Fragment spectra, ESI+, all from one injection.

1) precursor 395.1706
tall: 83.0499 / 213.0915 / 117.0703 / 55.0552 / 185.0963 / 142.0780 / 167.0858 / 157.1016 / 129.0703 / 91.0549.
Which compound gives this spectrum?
Ion C20H27O8+, likely [M+H]+ of C20H26O8; structure open. Class: Prenol lipids. Energy setting: 27.5.
Assigned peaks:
m/z 55.0552 C4H7+
m/z 83.0499 C5H7O+
m/z 91.0549 C7H7+
m/z 117.0703 C9H9+
m/z 129.0703 C10H9+
m/z 142.0780 C11H10+•
m/z 157.1016 C12H13+
m/z 167.0858 C13H11+
m/z 185.0963 C13H13O+
m/z 213.0915 C14H13O2+

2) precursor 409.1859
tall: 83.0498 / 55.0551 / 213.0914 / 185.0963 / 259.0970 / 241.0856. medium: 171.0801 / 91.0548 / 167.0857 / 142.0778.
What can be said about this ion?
Ion C21H29O8+, likely [M+H]+ of C21H28O8; structure open. Energy setting: 27.5.
Assigned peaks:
m/z 55.0551 C4H7+
m/z 83.0498 C5H7O+
m/z 91.0548 C7H7+
m/z 142.0778 C11H10+•
m/z 167.0857 C13H11+
m/z 171.0801 C12H11O+
m/z 185.0963 C13H13O+
m/z 213.0914 C14H13O2+
m/z 259.0970 C15H15O4+

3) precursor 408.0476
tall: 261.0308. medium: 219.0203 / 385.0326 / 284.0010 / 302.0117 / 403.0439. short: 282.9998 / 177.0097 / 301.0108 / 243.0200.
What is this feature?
No confident match or formula. Energy setting: 27.5.

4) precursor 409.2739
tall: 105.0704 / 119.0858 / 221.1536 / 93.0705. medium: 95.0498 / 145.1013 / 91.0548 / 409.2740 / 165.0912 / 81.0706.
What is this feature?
Ion formula C27H37O3+; adduct and structure open. Energy setting: 27.5.
Assigned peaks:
m/z 81.0706 C6H9+
m/z 91.0548 C7H7+
m/z 93.0705 C7H9+
m/z 95.0498 C6H7O+
m/z 105.0704 C8H9+
m/z 119.0858 C9H11+
m/z 145.1013 C11H13+
m/z 165.0912 C10H13O2+
m/z 221.1536 C14H21O2+
m/z 409.2740 C27H37O3+ (precursor)

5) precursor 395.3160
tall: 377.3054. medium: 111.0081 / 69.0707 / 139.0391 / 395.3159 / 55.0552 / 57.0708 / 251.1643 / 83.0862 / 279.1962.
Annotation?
Ion C24H43O4+, likely [M+H]+ of C24H42O4; structure open. Class: Fatty Acyls. Energy setting: 27.5.
Assigned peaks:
m/z 55.0552 C4H7+
m/z 57.0708 C4H9+
m/z 69.0707 C5H9+
m/z 83.0862 C6H11+
m/z 111.0081 C5H3O3+
m/z 139.0391 C7H7O3+
m/z 251.1643 C15H23O3+
m/z 279.1962 C17H27O3+
m/z 377.3054 C24H41O3+
m/z 395.3159 C24H43O4+ (precursor)

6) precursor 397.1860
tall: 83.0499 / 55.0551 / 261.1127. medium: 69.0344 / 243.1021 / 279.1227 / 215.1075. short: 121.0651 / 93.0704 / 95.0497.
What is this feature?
Ion C20H29O8+, likely [M+H]+ of C20H28O8; structure open. Class: Prenol lipids. Energy setting: 27.5.
Assigned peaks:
m/z 55.0551 C4H7+
m/z 69.0344 C4H5O+
m/z 83.0499 C5H7O+
m/z 93.0704 C7H9+
m/z 95.0497 C6H7O+
m/z 121.0651 C8H9O+
m/z 215.1075 C14H15O2+
m/z 261.1127 C15H17O4+
m/z 279.1227 C15H19O5+

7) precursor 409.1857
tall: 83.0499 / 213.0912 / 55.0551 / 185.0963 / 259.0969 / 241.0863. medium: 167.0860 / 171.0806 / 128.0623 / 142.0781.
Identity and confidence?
Ion C21H29O8+, likely [M+H]+ of C21H28O8; structure open. Energy setting: 27.5.
Assigned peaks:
m/z 55.0551 C4H7+
m/z 83.0499 C5H7O+
m/z 128.0623 C10H8+•
m/z 142.0781 C11H10+•
m/z 167.0860 C13H11+
m/z 171.0806 C12H11O+
m/z 185.0963 C13H13O+
m/z 213.0912 C14H13O2+
m/z 259.0969 C15H15O4+

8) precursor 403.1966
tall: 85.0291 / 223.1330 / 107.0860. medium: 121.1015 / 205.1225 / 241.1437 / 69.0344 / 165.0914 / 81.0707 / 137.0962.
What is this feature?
Ion C19H31O9+, likely [M+H]+ of C19H30O9; structure open. Energy setting: 27.5.
Assigned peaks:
m/z 69.0344 C4H5O+
m/z 81.0707 C6H9+
m/z 85.0291 C4H5O2+
m/z 107.0860 C8H11+
m/z 121.1015 C9H13+
m/z 137.0962 C9H13O+
m/z 165.0914 C10H13O2+
m/z 205.1225 C13H17O2+
m/z 223.1330 C13H19O3+
m/z 241.1437 C13H21O4+

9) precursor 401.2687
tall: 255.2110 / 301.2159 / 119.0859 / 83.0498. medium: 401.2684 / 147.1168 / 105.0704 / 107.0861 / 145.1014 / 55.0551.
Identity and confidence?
Ion formula C25H37O4+; adduct and structure open. Energy setting: 27.5.
Assigned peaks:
m/z 55.0551 C4H7+
m/z 83.0498 C5H7O+
m/z 105.0704 C8H9+
m/z 107.0861 C8H11+
m/z 119.0859 C9H11+
m/z 145.1014 C11H13+
m/z 147.1168 C11H15+
m/z 255.2110 C19H27+
m/z 401.2684 C25H37O4+ (precursor)

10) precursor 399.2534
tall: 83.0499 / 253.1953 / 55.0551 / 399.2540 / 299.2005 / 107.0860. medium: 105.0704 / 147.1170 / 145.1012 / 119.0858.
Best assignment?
Ion formula C25H35O4+; adduct and structure open. Class: Prenol lipids. Energy setting: 27.5.
Assigned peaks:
m/z 55.0551 C4H7+
m/z 83.0499 C5H7O+
m/z 105.0704 C8H9+
m/z 107.0860 C8H11+
m/z 119.0858 C9H11+
m/z 145.1012 C11H13+
m/z 147.1170 C11H15+
m/z 253.1953 C19H25+
m/z 299.2005 C20H27O2+
m/z 399.2540 C25H35O4+ (precursor)

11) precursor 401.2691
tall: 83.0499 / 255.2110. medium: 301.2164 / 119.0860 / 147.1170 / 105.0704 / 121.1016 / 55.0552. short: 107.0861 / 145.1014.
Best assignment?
Ion formula C25H37O4+; adduct and structure open. Energy setting: 27.5.
Assigned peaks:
m/z 55.0552 C4H7+
m/z 83.0499 C5H7O+
m/z 105.0704 C8H9+
m/z 107.0861 C8H11+
m/z 119.0860 C9H11+
m/z 121.1016 C9H13+
m/z 145.1014 C11H13+
m/z 147.1170 C11H15+
m/z 255.2110 C19H27+
m/z 301.2164 C20H29O2+

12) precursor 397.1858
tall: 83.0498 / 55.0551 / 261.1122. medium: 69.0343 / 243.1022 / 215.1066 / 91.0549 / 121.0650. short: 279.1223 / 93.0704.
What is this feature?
Ion C20H29O8+, likely [M+H]+ of C20H28O8; structure open. Class: Prenol lipids. Energy setting: 27.5.
Assigned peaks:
m/z 55.0551 C4H7+
m/z 69.0343 C4H5O+
m/z 83.0498 C5H7O+
m/z 91.0549 C7H7+
m/z 93.0704 C7H9+
m/z 121.0650 C8H9O+
m/z 215.1066 C14H15O2+
m/z 261.1122 C15H17O4+

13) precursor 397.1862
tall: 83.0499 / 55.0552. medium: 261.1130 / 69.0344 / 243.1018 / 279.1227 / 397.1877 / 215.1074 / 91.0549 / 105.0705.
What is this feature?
Ion C20H29O8+, likely [M+H]+ of C20H28O8; structure open. Class: Prenol lipids. Energy setting: 27.5.
Assigned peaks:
m/z 55.0552 C4H7+
m/z 69.0344 C4H5O+
m/z 83.0499 C5H7O+
m/z 91.0549 C7H7+
m/z 105.0705 C8H9+
m/z 215.1074 C14H15O2+
m/z 261.1130 C15H17O4+
m/z 279.1227 C15H19O5+
m/z 397.1877 C20H29O8+ (precursor)

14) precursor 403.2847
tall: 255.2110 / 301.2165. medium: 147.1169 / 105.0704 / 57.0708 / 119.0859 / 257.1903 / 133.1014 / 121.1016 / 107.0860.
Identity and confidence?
Ion formula C25H39O4+; adduct and structure open. Class: Prenol lipids. Energy setting: 27.5.
Assigned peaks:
m/z 57.0708 C4H9+
m/z 105.0704 C8H9+
m/z 107.0860 C8H11+
m/z 119.0859 C9H11+
m/z 121.1016 C9H13+
m/z 133.1014 C10H13+
m/z 147.1169 C11H15+
m/z 255.2110 C19H27+
m/z 257.1903 C18H25O+
m/z 301.2165 C20H29O2+

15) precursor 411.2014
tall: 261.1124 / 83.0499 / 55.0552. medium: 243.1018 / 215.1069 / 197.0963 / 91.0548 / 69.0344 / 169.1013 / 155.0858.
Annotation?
Ion C21H31O8+, likely [M+H]+ of C21H30O8; structure open. Class: Prenol lipids. Energy setting: 27.5.
Assigned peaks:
m/z 55.0552 C4H7+
m/z 69.0344 C4H5O+
m/z 83.0499 C5H7O+
m/z 91.0548 C7H7+
m/z 155.0858 C12H11+
m/z 169.1013 C13H13+
m/z 197.0963 C14H13O+
m/z 215.1069 C14H15O2+
m/z 261.1124 C15H17O4+

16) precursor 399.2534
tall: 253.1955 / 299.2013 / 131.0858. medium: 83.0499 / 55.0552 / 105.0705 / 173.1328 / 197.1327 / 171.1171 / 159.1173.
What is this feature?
Ion formula C25H35O4+; adduct and structure open. Class: Prenol lipids. Energy setting: 27.5.
Assigned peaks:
m/z 55.0552 C4H7+
m/z 83.0499 C5H7O+
m/z 105.0705 C8H9+
m/z 131.0858 C10H11+
m/z 159.1173 C12H15+
m/z 171.1171 C13H15+
m/z 173.1328 C13H17+
m/z 197.1327 C15H17+
m/z 253.1955 C19H25+
m/z 299.2013 C20H27O2+

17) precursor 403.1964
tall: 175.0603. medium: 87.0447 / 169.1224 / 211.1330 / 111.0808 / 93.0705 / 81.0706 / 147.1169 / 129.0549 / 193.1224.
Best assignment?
Ion formula C19H31O9+; adduct and structure open. Energy setting: 27.5.
Assigned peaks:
m/z 81.0706 C6H9+
m/z 87.0447 C4H7O2+
m/z 93.0705 C7H9+
m/z 111.0808 C7H11O+
m/z 129.0549 C6H9O3+
m/z 147.1169 C11H15+
m/z 169.1224 C10H17O2+
m/z 175.0603 C7H11O5+
m/z 193.1224 C12H17O2+
m/z 211.1330 C12H19O3+

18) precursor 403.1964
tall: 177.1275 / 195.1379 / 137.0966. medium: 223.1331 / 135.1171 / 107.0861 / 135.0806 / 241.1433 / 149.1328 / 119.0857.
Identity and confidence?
Ion C19H31O9+, likely [M+H]+ of C19H30O9; structure open. Class: Fatty Acyls. Energy setting: 27.5.
Assigned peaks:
m/z 107.0861 C8H11+
m/z 119.0857 C9H11+
m/z 135.0806 C9H11O+
m/z 135.1171 C10H15+
m/z 137.0966 C9H13O+
m/z 149.1328 C11H17+
m/z 177.1275 C12H17O+
m/z 195.1379 C12H19O2+
m/z 223.1331 C13H19O3+
m/z 241.1433 C13H21O4+

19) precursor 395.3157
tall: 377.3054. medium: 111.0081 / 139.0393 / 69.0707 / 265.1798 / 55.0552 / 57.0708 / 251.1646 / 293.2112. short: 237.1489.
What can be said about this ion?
Ion formula C24H43O4+; adduct and structure open. Class: Fatty Acyls. Energy setting: 27.5.
Assigned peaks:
m/z 55.0552 C4H7+
m/z 57.0708 C4H9+
m/z 69.0707 C5H9+
m/z 111.0081 C5H3O3+
m/z 139.0393 C7H7O3+
m/z 237.1489 C14H21O3+
m/z 251.1646 C15H23O3+
m/z 265.1798 C16H25O3+
m/z 293.2112 C18H29O3+
m/z 377.3054 C24H41O3+

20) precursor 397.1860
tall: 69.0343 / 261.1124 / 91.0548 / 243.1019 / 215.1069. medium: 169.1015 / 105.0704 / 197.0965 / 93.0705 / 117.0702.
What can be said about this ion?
Ion C20H29O8+, likely [M+H]+ of C20H28O8; structure open. Class: Prenol lipids. Energy setting: 27.5.
Assigned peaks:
m/z 69.0343 C4H5O+
m/z 91.0548 C7H7+
m/z 93.0705 C7H9+
m/z 105.0704 C8H9+
m/z 117.0702 C9H9+
m/z 169.1015 C13H13+
m/z 197.0965 C14H13O+
m/z 215.1069 C14H15O2+
m/z 261.1124 C15H17O4+

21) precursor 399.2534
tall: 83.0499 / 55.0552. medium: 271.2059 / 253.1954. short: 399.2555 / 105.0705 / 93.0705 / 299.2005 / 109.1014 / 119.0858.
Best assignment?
Ion formula C25H35O4+; adduct and structure open. Class: Prenol lipids. Energy setting: 27.5.
Assigned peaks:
m/z 55.0552 C4H7+
m/z 83.0499 C5H7O+
m/z 93.0705 C7H9+
m/z 105.0705 C8H9+
m/z 109.1014 C8H13+
m/z 119.0858 C9H11+
m/z 253.1954 C19H25+
m/z 271.2059 C19H27O+
m/z 299.2005 C20H27O2+
m/z 399.2555 C25H35O4+ (precursor)

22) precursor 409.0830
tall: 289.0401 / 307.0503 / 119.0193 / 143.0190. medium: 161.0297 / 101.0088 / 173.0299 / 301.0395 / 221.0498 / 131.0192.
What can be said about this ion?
No annotation. Energy setting: 27.5.

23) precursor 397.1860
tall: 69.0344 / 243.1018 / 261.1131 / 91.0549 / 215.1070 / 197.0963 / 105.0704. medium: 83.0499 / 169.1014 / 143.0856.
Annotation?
Ion C20H29O8+, likely [M+H]+ of C20H28O8; structure open. Class: Prenol lipids. Energy setting: 27.5.
Assigned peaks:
m/z 69.0344 C4H5O+
m/z 83.0499 C5H7O+
m/z 91.0549 C7H7+
m/z 105.0704 C8H9+
m/z 143.0856 C11H11+
m/z 169.1014 C13H13+
m/z 197.0963 C14H13O+
m/z 215.1070 C14H15O2+
m/z 261.1131 C15H17O4+

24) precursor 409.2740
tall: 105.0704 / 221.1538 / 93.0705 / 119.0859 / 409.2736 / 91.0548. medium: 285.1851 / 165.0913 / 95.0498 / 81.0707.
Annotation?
Ion C27H37O3+, likely [M+H]+ of C27H36O3; structure open. Energy setting: 27.5.
Chance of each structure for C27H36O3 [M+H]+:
Apo-10'-violaxanthal, CC(C=CC=O)=CC=CC=C(C)C=CC=C(C)C=CC12OC1(C)CC(O)CC2(C)C 0.23
CC(C=CC=O)=CC=CC=C(C)C=CC=C(C)C1C=C2C(C)(C)CC(O)CC2(C)O1 (in silico) 0.05
CC(=O)CCCC(C)(C)C(=O)C=CC(C)=CC=CC(C)=CC=CC=C(C)C=CC=O 0.03
not listed 0.69
Assigned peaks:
m/z 81.0707 C6H9+
m/z 91.0548 C7H7+
m/z 93.0705 C7H9+
m/z 95.0498 C6H7O+
m/z 105.0704 C8H9+
m/z 119.0859 C9H11+
m/z 165.0913 C10H13O2+
m/z 221.1538 C14H21O2+
m/z 285.1851 C19H25O2+
m/z 409.2736 C27H37O3+ (precursor)

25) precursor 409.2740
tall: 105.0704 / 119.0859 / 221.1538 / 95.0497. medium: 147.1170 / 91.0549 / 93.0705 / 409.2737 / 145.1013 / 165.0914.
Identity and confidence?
Ion C27H37O3+, likely [M+H]+ of C27H36O3; structure open. Energy setting: 27.5.
Chance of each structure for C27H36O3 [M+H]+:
Apo-10'-violaxanthal, CC(C=CC=O)=CC=CC=C(C)C=CC=C(C)C=CC12OC1(C)CC(O)CC2(C)C 0.23
CC(C=CC=O)=CC=CC=C(C)C=CC=C(C)C1C=C2C(C)(C)CC(O)CC2(C)O1 (in silico) 0.05
CC(=O)CCCC(C)(C)C(=O)C=CC(C)=CC=CC(C)=CC=CC=C(C)C=CC=O 0.03
not listed 0.69
Assigned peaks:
m/z 91.0549 C7H7+
m/z 93.0705 C7H9+
m/z 95.0497 C6H7O+
m/z 105.0704 C8H9+
m/z 119.0859 C9H11+
m/z 145.1013 C11H13+
m/z 147.1170 C11H15+
m/z 165.0914 C10H13O2+
m/z 221.1538 C14H21O2+
m/z 409.2737 C27H37O3+ (precursor)

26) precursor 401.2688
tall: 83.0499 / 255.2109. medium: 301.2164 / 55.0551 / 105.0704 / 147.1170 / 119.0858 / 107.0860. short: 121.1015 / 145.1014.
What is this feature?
Ion formula C25H37O4+; adduct and structure open. Energy setting: 27.5.
Assigned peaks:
m/z 55.0551 C4H7+
m/z 83.0499 C5H7O+
m/z 105.0704 C8H9+
m/z 107.0860 C8H11+
m/z 119.0858 C9H11+
m/z 121.1015 C9H13+
m/z 145.1014 C11H13+
m/z 147.1170 C11H15+
m/z 255.2109 C19H27+
m/z 301.2164 C20H29O2+

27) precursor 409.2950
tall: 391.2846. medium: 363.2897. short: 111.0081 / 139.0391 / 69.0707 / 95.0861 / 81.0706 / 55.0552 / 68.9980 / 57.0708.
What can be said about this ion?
Ion C24H41O5+, likely [M+H]+ of C24H40O5; structure open. Energy setting: 27.5.
Chance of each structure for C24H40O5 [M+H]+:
O=C(O)CCCCCCCCCCCCCCCCCCc1cc(O)cc(=O)o1 (in silico) 0.13
4-hydroxy-6-(13-hydroxy-2-oxononadecyl)pyran-2-one, CCCCCCC(O)CCCCCCCCCCC(=O)Cc1cc(O)cc(=O)o1 0.10
not listed 0.77
Assigned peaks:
m/z 55.0552 C4H7+
m/z 57.0708 C4H9+
m/z 68.9980 C3HO2+
m/z 69.0707 C5H9+
m/z 81.0706 C6H9+
m/z 95.0861 C7H11+
m/z 111.0081 C5H3O3+
m/z 139.0391 C7H7O3+
m/z 363.2897 C23H39O3+
m/z 391.2846 C24H39O4+

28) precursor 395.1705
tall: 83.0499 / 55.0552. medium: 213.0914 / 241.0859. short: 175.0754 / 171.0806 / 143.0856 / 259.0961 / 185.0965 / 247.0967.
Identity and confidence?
Ion C20H27O8+, likely [M+H]+ of C20H26O8; structure open. Class: Prenol lipids. Energy setting: 27.5.
Assigned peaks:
m/z 55.0552 C4H7+
m/z 83.0499 C5H7O+
m/z 143.0856 C11H11+
m/z 171.0806 C12H11O+
m/z 175.0754 C11H11O2+
m/z 185.0965 C13H13O+
m/z 213.0914 C14H13O2+
m/z 247.0967 C14H15O4+

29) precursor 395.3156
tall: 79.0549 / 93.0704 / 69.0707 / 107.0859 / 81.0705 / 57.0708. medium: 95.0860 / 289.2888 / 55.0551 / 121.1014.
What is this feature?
Ion formula C24H43O4+; adduct and structure open. Energy setting: 27.5.
Chance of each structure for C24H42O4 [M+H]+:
1-hexadecylcyclohex-4-ene-1,2-dicarboxylic acid, CCCCCCCCCCCCCCCCC1(C(=O)O)CC=CCC1C(=O)O 0.06
not listed 0.94
Assigned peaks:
m/z 55.0551 C4H7+
m/z 57.0708 C4H9+
m/z 69.0707 C5H9+
m/z 79.0549 C6H7+
m/z 81.0705 C6H9+
m/z 93.0704 C7H9+
m/z 95.0860 C7H11+
m/z 107.0859 C8H11+
m/z 121.1014 C9H13+

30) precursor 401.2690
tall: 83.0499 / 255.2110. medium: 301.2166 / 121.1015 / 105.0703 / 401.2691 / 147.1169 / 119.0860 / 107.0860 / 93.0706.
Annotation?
Ion formula C25H37O4+; adduct and structure open. Energy setting: 27.5.
Assigned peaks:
m/z 83.0499 C5H7O+
m/z 93.0706 C7H9+
m/z 105.0703 C8H9+
m/z 107.0860 C8H11+
m/z 119.0860 C9H11+
m/z 121.1015 C9H13+
m/z 147.1169 C11H15+
m/z 255.2110 C19H27+
m/z 301.2166 C20H29O2+
m/z 401.2691 C25H37O4+ (precursor)

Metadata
Species named by the depositors: Helianthus annuus
Acquired on: Q Exactive
Study: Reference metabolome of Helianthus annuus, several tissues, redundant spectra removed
